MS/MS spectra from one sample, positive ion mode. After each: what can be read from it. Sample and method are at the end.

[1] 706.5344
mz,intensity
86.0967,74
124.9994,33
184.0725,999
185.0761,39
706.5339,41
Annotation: PC 30:0, C38H76NO8P, [M+H]+; phosphatidylcholine by its class-specific fragments. Elutes at 11.7 min. CE 30.
Assigned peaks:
- 86.0967 C5H12N+
- 184.0725 C5H15NO4P+
- 706.5339 precursor

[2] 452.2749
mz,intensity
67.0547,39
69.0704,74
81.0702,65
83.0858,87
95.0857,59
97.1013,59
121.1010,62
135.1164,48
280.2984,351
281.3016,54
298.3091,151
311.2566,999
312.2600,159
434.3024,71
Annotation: LPE 16:1, C21H42NO7P, [M+H]+; lysophosphatidylethanolamine by its class-specific fragments. Elutes at 11.7 min. CE 30.
Assigned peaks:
- 69.0704 C5H9+
- 81.0702 C6H9+
- 83.0858 C6H11+
- 95.0857 C7H11+
- 97.1013 C7H13+
- 121.1010 C9H13+
- 135.1164 C10H15+

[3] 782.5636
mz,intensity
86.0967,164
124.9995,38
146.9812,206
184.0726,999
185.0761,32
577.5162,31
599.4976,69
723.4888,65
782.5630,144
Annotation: Ion formula C42H82NNaO8P+; adduct and structure open. Confidence 0.95. Elutes at 11.7 min. CE 30.
Assigned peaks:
- 86.0967 C5H12N+
- 146.9812 C2H5NaO4P+
- 782.5630 precursor

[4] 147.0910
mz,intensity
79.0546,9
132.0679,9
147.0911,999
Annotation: Ion formula C9H11N2+; adduct and structure open. Confidence 1.00. Elutes at 11.7 min. CE 30.
Assigned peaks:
- 79.0546 C6H7+
- 132.0679 C8H8N2+•
- 147.0911 precursor
Structure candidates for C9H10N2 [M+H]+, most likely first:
- 0.06 2,6-dimethyl-1H-benzimidazole, Cc1ccc2nc(C)[nH]c2c1
- 0.06 Dimethylbenzimidazole, Cc1cc2nc[nH]c2cc1C
- 0.88 other

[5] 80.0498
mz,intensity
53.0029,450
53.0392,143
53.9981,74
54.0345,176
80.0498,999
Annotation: Not annotated. Elutes at 11.7 min. CE 30.

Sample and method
Sample origin: Homo sapiens
This injection: method: positive mode, HSS T3 reversed phase; strain: RKO; treatment: nicotinamide 10 mM for 6 h, then pyruvate deprivation; time: 72 h pyruvate deprivation; material: colorectal cancer cells; genotype: wild-type
Project: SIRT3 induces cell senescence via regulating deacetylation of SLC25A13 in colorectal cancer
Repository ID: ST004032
